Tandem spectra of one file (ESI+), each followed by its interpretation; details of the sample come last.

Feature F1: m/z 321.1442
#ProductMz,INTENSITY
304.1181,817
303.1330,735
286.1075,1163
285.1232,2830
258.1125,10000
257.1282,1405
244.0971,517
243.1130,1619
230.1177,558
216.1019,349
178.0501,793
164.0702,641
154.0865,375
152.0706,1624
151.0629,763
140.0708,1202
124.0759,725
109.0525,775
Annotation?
The ion is C16H21N2O5+. Retention 321 s.
Peaks: 304.1181 C16H18NO5+ loss of NH3; 286.1075 C16H16NO4+ loss of H2O + NH3; 285.1232 C16H17N2O3+ loss of 2 H2O; 258.1125 C15H16NO3+ loss of CH5NO2; 257.1282 C15H17N2O2+ loss of CH2O2 + H2O; 244.0971 C14H14NO3+ loss of C2H7NO2; 243.1130 C14H15N2O2+ loss of C2H6O3; 230.1177 C14H16NO2+ loss of C2H5NO3; 178.0501 C9H8NO3+; 164.0702 C9H10NO2+; 152.0706 C8H10NO2+; 140.0708 C7H10NO2+; 124.0759 C7H10NO+

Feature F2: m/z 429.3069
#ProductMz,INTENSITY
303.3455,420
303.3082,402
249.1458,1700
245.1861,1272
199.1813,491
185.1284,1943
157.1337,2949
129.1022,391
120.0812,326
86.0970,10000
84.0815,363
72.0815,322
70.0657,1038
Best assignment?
Likely formula C21H40N4O5 ([M+H]+, ion C21H41N4O5+). Class: Polypeptides. Retention 321 s.
Peaks: 249.1458 C10H21N2O5+; 245.1861 C12H25N2O3+; 199.1813 C11H23N2O+; 185.1284 C9H17N2O2+; 157.1337 C8H17N2O+; 86.0970 C5H12N+; 70.0657 C4H8N+

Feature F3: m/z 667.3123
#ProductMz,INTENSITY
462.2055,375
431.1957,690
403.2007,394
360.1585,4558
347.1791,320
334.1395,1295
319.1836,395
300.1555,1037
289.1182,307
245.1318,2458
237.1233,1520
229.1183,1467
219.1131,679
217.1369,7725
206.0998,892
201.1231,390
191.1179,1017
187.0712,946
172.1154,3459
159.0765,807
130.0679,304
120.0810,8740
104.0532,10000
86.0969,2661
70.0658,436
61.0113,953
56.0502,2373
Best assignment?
Likely formula C30H46N6O9S ([M+H]+, ion C30H47N6O9S+). Class: Polypeptides. Retention 322 s.
Peaks: 300.1555 C13H22N3O5+; 245.1318 C11H21N2O2S+; 237.1233 C12H17N2O3+; 229.1183 C10H17N2O4+; 219.1131 C12H15N2O2+; 217.1369 C10H21N2OS+; 206.0998 C12H16NS+; 191.1179 C11H15N2O+; 187.0712 C7H11N2O4+; 172.1154 C9H18NS+; 159.0765 C6H11N2O3+; 120.0810 C8H10N+; 104.0532 C4H10NS+; 86.0969 C5H12N+; 70.0658 C4H8N+; 61.0113 C2H5S+; 56.0502 C3H6N+

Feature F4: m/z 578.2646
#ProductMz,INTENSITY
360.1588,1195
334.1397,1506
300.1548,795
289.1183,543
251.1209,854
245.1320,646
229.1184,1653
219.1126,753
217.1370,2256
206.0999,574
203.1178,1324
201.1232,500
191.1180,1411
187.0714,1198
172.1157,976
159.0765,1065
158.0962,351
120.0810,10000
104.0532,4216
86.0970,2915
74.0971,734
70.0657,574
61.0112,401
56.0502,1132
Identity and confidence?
The ion is C27H40N5O7S+. Another ion of the same compound would help confirm this. Retention 322 s.
Peaks: 360.1588 C15H26N3O5S+; 245.1320 C11H21N2O2S+; 229.1184 C10H17N2O4+; 219.1126 C12H15N2O2+; 217.1370 C10H21N2OS+; 206.0999 C12H16NS+; 203.1178 C12H15N2O+; 201.1232 C9H17N2O3+; 191.1180 C11H15N2O+; 187.0714 C7H11N2O4+; 172.1157 C9H18NS+; 159.0765 C6H11N2O3+; 120.0810 C8H10N+; 104.0532 C4H10NS+; 86.0970 C5H12N+; 74.0971 C4H12N+; 70.0657 C4H8N+; 61.0112 C2H5S+; 56.0502 C3H6N+

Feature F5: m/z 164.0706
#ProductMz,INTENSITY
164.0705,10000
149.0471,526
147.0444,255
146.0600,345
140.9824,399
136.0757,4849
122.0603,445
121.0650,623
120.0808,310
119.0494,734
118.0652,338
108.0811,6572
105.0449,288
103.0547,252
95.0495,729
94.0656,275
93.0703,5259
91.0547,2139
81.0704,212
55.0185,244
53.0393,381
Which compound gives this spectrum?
Likely formula C9H9NO2 ([M+H]+, ion C9H10NO2+). Retention 323 s.
Peaks: 164.0705 C9H10NO2+ (precursor); 146.0600 C9H8NO+ loss of H2O; 136.0757 C8H10NO+ loss of CO; 122.0603 C7H8NO+ loss of C2H2O; 121.0650 C8H9O+ loss of HNCO; 120.0808 C8H10N+ loss of CO2; 119.0494 C8H7O+ loss of CH3NO; 118.0652 C8H8N+ loss of CH2O2; 108.0811 C7H10N+ loss of C2O2; 95.0495 C6H7O+ loss of C3H3NO; 94.0656 C6H8N+ loss of C3H2O2; 93.0703 C7H9+ loss of C2HNO2; 91.0547 C7H7+ loss of C2H3NO2; 53.0393 C4H5+

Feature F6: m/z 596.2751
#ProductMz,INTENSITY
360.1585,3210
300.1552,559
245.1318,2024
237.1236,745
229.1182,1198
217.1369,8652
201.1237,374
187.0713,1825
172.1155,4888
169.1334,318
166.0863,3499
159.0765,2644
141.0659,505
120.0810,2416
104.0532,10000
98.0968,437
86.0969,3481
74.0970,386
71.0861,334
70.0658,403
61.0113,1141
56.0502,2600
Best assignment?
Likely formula C27H41N5O8S ([M+H]+, ion C27H42N5O8S+). Class: Carboxylic acids and derivatives. Retention 323 s.
Peaks: 360.1585 C20H24O6+•; 245.1318 C11H21N2O2S+; 237.1236 C12H17N2O3+; 229.1182 C10H17N2O4+; 217.1369 C10H21N2OS+; 187.0713 C7H11N2O4+; 172.1155 C9H18NS+; 166.0863 C9H12NO2+; 159.0765 C6H11N2O3+; 141.0659 C6H9N2O2+; 120.0810 C8H10N+; 104.0532 C4H10NS+; 98.0968 C6H12N+; 86.0969 C5H12N+; 70.0658 C4H8N+; 61.0113 C2H5S+; 56.0502 C3H6N+
Structure candidates for C27H41N5O8S [M+H]+, most likely first: CSCCC(N)C(=O)NC(CC(C)C)C(=O)NC(CC(=O)O)C(=O)NC(C)C(=O)NC(Cc1ccccc1)C(=O)O (in silico) 0.19; something else 0.81

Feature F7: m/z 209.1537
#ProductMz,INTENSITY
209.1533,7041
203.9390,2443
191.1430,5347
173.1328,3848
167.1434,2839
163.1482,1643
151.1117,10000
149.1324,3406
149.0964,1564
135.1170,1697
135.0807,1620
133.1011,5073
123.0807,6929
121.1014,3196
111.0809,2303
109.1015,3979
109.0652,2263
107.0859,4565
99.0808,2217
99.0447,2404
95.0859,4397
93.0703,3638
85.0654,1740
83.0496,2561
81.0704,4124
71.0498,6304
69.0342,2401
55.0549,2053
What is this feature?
The ion is C13H21O2+. Retention 324 s.
Peaks: 209.1533 C13H21O2+ (precursor); 191.1430 C13H19O+ loss of H2O; 173.1328 C13H17+ loss of 2 H2O; 167.1434 C11H19O+ loss of C2H2O; 163.1482 C12H19+ loss of CH2O2; 151.1117 C10H15O+ loss of C3H6O; 149.1324 C11H17+ loss of C2H4O2; 149.0964 C10H13O+ loss of C3H8O; 135.1170 C10H15+ loss of C3H6O2; 135.0807 C9H11O+ loss of C4H10O; 133.1011 C10H13+ loss of C3H8O2; 123.0807 C8H11O+ loss of C5H10O; 121.1014 C9H13+ loss of C4H8O2; 111.0809 C7H11O+ loss of C6H10O; 109.1015 C8H13+; 109.0652 C7H9O+; 107.0859 C8H11+; 99.0808 C6H11O+; 99.0447 C5H7O2+; 95.0859 C7H11+; 93.0703 C7H9+; 85.0654 C5H9O+; 83.0496 C5H7O+; 81.0704 C6H9+; 71.0498 C4H7O+; 69.0342 C4H5O+; 55.0549 C4H7+

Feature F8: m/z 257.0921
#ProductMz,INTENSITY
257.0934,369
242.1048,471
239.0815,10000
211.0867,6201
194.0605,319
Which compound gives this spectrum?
Likely formula C14H12N2O3 ([M+H]+, ion C14H13N2O3+). Class: Benzene and substituted derivatives. Retention 325 s.
Peaks: 257.0934 C14H13N2O3+ (precursor); 239.0815 C14H11N2O2+ loss of H2O; 211.0867 C13H11N2O+ loss of CH2O2

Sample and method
Source: Chlorogloeopsis fritschii PCC 6912
Instrument: Q Exactive HF
Study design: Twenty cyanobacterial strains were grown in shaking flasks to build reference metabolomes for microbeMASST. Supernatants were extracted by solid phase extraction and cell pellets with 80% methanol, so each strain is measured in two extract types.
Sample: setting: shaking flask culture; material: culture supernatant; extract: solid phase extraction
Study: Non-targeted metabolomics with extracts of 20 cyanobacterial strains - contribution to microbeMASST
